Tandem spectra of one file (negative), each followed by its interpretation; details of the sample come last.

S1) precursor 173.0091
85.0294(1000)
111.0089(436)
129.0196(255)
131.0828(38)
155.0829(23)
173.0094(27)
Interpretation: Composition C6H5O6-; not identified further. Likely class: Carboxylic acids and derivatives.
Peak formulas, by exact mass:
85.0294: C4H5O2- (loss of C2O4)
111.0089: C5H3O3- (loss of CH2O3)
129.0196: C5H5O4- (loss of CO2)
173.0094: C6H5O6- (precursor)

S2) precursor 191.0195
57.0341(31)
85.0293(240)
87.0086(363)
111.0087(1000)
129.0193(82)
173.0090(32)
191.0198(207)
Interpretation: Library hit: Citric acid; C6H8O7; [M-H]-; O=C(O)CC(O)(CC(=O)O)C(=O)O. Belongs to Carboxylic acids and derivatives.
Peak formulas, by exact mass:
57.0341: C3H5O-
85.0293: C4H5O2-
87.0086: C3H3O3-
111.0087: C5H3O3- (loss of CH4O4)
129.0193: C5H5O4- (loss of CH2O3)
173.0090: C6H5O6- (loss of H2O)
191.0198: C6H7O7- (precursor)

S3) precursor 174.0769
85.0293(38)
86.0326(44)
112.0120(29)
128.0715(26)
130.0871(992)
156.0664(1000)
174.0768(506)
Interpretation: Composition C7H12NO4-; not identified further. Likely class: Carboxylic acids and derivatives.
Peak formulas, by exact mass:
130.0871: C6H12NO2- (loss of CO2)
156.0664: C7H10NO3- (loss of H2O)
174.0768: C7H12NO4- (precursor)

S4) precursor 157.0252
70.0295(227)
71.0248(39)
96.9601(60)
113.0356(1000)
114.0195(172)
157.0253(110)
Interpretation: Ion C5H5N2O4-, likely [M-H]- of C5H6N2O4; structure open.
Chance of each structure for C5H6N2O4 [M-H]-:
Dihydroorotic acid, O=C(O)C1CC(O)=NC(O)=N1: 15%
5-carboxymethylhydantoin, O=C(O)CC1NC(=O)NC1=O: 8%
2-(2-amino-4-oxo-1,3-oxazol-5-yl)acetic acid, NC1=NC(=O)C(CC(=O)O)O1: 3%
other: 74%
Peak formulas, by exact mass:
70.0295: C3H4NO- (loss of C2HNO3)
113.0356: C4H5N2O2- (loss of CO2)
114.0195: C4H4NO3- (loss of HNCO)
157.0253: C5H5N2O4- (precursor)

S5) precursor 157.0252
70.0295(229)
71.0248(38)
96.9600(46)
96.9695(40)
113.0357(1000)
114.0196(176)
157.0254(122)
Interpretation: Ion C5H5N2O4-, likely [M-H]- of C5H6N2O4; structure open.
Chance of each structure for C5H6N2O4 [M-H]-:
Dihydroorotic acid, O=C(O)C1CC(O)=NC(O)=N1: 44%
2-(5-hydroxy-2-oxo-1,3-dihydroimidazol-4-yl)acetic acid, O=C(O)Cc1[nH]c(=O)[nH]c1O: 9%
2-(2-amino-4-oxo-1,3-oxazol-5-yl)acetic acid, NC1=NC(=O)C(CC(=O)O)O1: 5%
other: 42%
Peak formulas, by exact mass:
70.0295: C3H4NO- (loss of C2HNO3)
113.0357: C4H5N2O2- (loss of CO2)
114.0196: C4H4NO3- (loss of HNCO)
157.0254: C5H5N2O4- (precursor)

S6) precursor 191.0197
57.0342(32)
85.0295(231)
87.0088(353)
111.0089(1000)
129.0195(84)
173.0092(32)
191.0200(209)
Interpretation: Citric acid, C6H8O7, [M-H]-, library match (level 2). SMILES O=C(O)CC(O)(CC(=O)O)C(=O)O. (Organic acids and derivatives > Carboxylic acids and derivatives).
Peak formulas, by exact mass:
57.0342: C3H5O-
85.0295: C4H5O2-
87.0088: C3H3O3-
111.0089: C5H3O3- (loss of CH4O4)
129.0195: C5H5O4- (loss of CH2O3)
173.0092: C6H5O6- (loss of H2O)
191.0200: C6H7O7- (precursor)

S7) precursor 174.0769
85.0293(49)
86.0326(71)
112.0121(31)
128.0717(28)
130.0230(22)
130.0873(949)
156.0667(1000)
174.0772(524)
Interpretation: Composition C7H12NO4-; not identified further. Likely class: Carboxylic acids and derivatives.
Peak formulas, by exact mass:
85.0293: C4H5O2- (loss of C3H7NO2)
130.0873: C6H12NO2- (loss of CO2)
156.0667: C7H10NO3- (loss of H2O)
174.0772: C7H12NO4- (precursor)

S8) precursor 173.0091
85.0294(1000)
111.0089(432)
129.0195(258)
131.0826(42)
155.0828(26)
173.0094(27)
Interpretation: Composition C6H5O6-; not identified further. Likely class: Carboxylic acids and derivatives.
Peak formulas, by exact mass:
85.0294: C4H5O2- (loss of C2O4)
111.0089: C5H3O3- (loss of CH2O3)
129.0195: C5H5O4- (loss of CO2)
173.0094: C6H5O6- (precursor)

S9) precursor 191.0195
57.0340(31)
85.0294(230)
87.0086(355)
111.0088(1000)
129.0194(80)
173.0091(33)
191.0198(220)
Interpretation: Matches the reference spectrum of Citric acid. Formula C6H8O7, ion [M-H]-, structure OC(=O)CC(O)(CC(=O)O)C(=O)O. (Organic acids and derivatives / Carboxylic acids and derivatives).
Peak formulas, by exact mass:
57.0340: C3H5O-
85.0294: C4H5O2-
87.0086: C3H3O3-
111.0088: C5H3O3- (loss of CH4O4)
129.0194: C5H5O4- (loss of CH2O3)
173.0091: C6H5O6- (loss of H2O)
191.0198: C6H7O7- (precursor)

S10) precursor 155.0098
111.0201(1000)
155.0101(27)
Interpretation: Ion C5H3N2O4-, likely [M-H]- of C5H4N2O4; structure open.
Chance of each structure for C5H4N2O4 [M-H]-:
Orotic acid, O=C(O)c1cc(O)nc(O)n1: 14%
2,4-dihydroxypyrimidine-5-carboxylic acid, O=C(O)c1c[nH]c(=O)[nH]c1=O: 3%
other: 83%
Peak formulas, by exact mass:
111.0201: C4H3N2O2- (loss of CO2)
155.0101: C5H3N2O4- (precursor)

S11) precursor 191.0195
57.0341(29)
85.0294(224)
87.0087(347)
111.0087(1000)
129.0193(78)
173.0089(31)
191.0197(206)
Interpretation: Putatively Citric acid (C6H8O7, [M-H]-): O=C(O)CC(O)(CC(=O)O)C(=O)O. Compound class: Organic acids and derivatives > Carboxylic acids and derivatives.
Peak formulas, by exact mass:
57.0341: C3H5O-
85.0294: C4H5O2-
87.0087: C3H3O3-
111.0087: C5H3O3- (loss of CH4O4)
129.0193: C5H5O4- (loss of CH2O3)
173.0089: C6H5O6- (loss of H2O)
191.0197: C6H7O7- (precursor)

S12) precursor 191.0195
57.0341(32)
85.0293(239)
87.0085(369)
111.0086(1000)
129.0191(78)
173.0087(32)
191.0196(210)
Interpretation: [M-H]- of Citric acid (C6H8O7); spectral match. O=C(O)CC(O)(CC(=O)O)C(=O)O. Class: Organic acids and derivatives > Carboxylic acids and derivatives.
Peak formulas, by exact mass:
57.0341: C3H5O-
85.0293: C4H5O2-
87.0085: C3H3O3-
111.0086: C5H3O3- (loss of CH4O4)
129.0191: C5H5O4- (loss of CH2O3)
173.0087: C6H5O6- (loss of H2O)
191.0196: C6H7O7- (precursor)

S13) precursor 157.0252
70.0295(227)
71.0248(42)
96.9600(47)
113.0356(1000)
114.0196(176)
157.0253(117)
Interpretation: Ion C5H5N2O4-, likely [M-H]- of C5H6N2O4; structure open.
Chance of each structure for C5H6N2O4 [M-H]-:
Dihydroorotic acid, O=C(O)C1CC(O)=NC(O)=N1: 15%
5-carboxymethylhydantoin, O=C(O)CC1NC(=O)NC1=O: 8%
2-(2-amino-4-oxo-1,3-oxazol-5-yl)acetic acid, NC1=NC(=O)C(CC(=O)O)O1: 3%
other: 74%
Peak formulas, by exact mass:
70.0295: C3H4NO- (loss of C2HNO3)
71.0248: C2H3N2O- (loss of C3H2O3)
113.0356: C4H5N2O2- (loss of CO2)
114.0196: C4H4NO3- (loss of HNCO)
157.0253: C5H5N2O4- (precursor)

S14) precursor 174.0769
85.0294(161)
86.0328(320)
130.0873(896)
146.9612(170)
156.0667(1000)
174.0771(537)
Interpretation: Ion C7H12NO4-, likely [M-H]- of C7H13NO4; structure open. Likely class: Carboxylic acids and derivatives.
Chance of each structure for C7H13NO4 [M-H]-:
2-(dimethylamino)pentanedioic acid, CN(C)C(CCC(=O)O)C(=O)O: 28%
2-(ethylamino)pentanedioic acid, CCNC(CCC(=O)O)C(=O)O: 10%
other: 62%
Peak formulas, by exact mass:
85.0294: C4H5O2- (loss of C3H7NO2)
130.0873: C6H12NO2- (loss of CO2)
156.0667: C7H10NO3- (loss of H2O)
174.0771: C7H12NO4- (precursor)

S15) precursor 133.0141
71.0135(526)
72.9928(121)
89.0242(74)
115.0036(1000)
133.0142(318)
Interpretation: Composition C4H5O5-; not identified further. Likely class: Hydroxy acids and derivatives.
Peak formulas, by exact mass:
71.0135: C3H3O2- (loss of CH2O3)
72.9928: C2HO3- (loss of C2H4O2)
89.0242: C3H5O3- (loss of CO2)
115.0036: C4H3O4- (loss of H2O)
133.0142: C4H5O5- (precursor)

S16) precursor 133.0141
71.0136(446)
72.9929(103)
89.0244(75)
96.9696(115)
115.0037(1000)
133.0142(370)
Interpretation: Composition C4H5O5-; not identified further. Likely class: Hydroxy acids and derivatives.
Peak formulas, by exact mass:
71.0136: C3H3O2- (loss of CH2O3)
72.9929: C2HO3- (loss of C2H4O2)
89.0244: C3H5O3- (loss of CO2)
115.0037: C4H3O4- (loss of H2O)
133.0142: C4H5O5- (precursor)

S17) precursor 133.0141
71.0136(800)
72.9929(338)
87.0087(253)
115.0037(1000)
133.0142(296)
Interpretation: Composition C4H5O5-; not identified further.
Peak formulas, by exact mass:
71.0136: C3H3O2- (loss of CH2O3)
72.9929: C2HO3- (loss of C2H4O2)
87.0087: C3H3O3- (loss of CH2O2)
115.0037: C4H3O4- (loss of H2O)
133.0142: C4H5O5- (precursor)

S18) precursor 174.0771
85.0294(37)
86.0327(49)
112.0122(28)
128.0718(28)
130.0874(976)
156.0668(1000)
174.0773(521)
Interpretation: Composition C7H12NO4-; not identified further. Likely class: Carboxylic acids and derivatives.
Peak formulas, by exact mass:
130.0874: C6H12NO2- (loss of CO2)
156.0668: C7H10NO3- (loss of H2O)
174.0773: C7H12NO4- (precursor)

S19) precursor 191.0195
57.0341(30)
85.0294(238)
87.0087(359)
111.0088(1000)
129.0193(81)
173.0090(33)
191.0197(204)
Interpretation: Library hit: Citric acid; C6H8O7; [M-H]-; O=C(O)CC(O)(CC(=O)O)C(=O)O. Compound class: Organic acids and derivatives / Carboxylic acids and derivatives.
Peak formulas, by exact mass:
57.0341: C3H5O-
85.0294: C4H5O2-
87.0087: C3H3O3-
111.0088: C5H3O3- (loss of CH4O4)
129.0193: C5H5O4- (loss of CH2O3)
173.0090: C6H5O6- (loss of H2O)
191.0197: C6H7O7- (precursor)

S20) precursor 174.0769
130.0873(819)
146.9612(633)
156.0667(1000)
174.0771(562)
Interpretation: Ion C7H12NO4-, likely [M-H]- of C7H13NO4; structure open. Likely class: Carboxylic acids and derivatives.
Chance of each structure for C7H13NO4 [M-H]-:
2-aminoheptanedioic acid, NC(CCCCC(=O)O)C(=O)O: 19%
2-amino-3-methylhexanedioic acid, CC(CCC(=O)O)C(N)C(=O)O: 6%
2-(dimethylamino)pentanedioic acid, CN(C)C(CCC(=O)O)C(=O)O: 4%
other: 71%
Peak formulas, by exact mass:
130.0873: C6H12NO2- (loss of CO2)
156.0667: C7H10NO3- (loss of H2O)
174.0771: C7H12NO4- (precursor)

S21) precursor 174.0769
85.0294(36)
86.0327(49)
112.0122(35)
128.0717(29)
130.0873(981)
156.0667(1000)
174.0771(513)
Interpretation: Composition C7H12NO4-; not identified further. Likely class: Carboxylic acids and derivatives.
Peak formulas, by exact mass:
130.0873: C6H12NO2- (loss of CO2)
156.0667: C7H10NO3- (loss of H2O)
174.0771: C7H12NO4- (precursor)

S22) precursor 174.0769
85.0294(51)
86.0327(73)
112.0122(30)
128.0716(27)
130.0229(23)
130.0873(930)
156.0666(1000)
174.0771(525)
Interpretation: Composition C7H12NO4-; not identified further. Likely class: Carboxylic acids and derivatives.
Peak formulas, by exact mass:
85.0294: C4H5O2- (loss of C3H7NO2)
130.0873: C6H12NO2- (loss of CO2)
156.0666: C7H10NO3- (loss of H2O)
174.0771: C7H12NO4- (precursor)
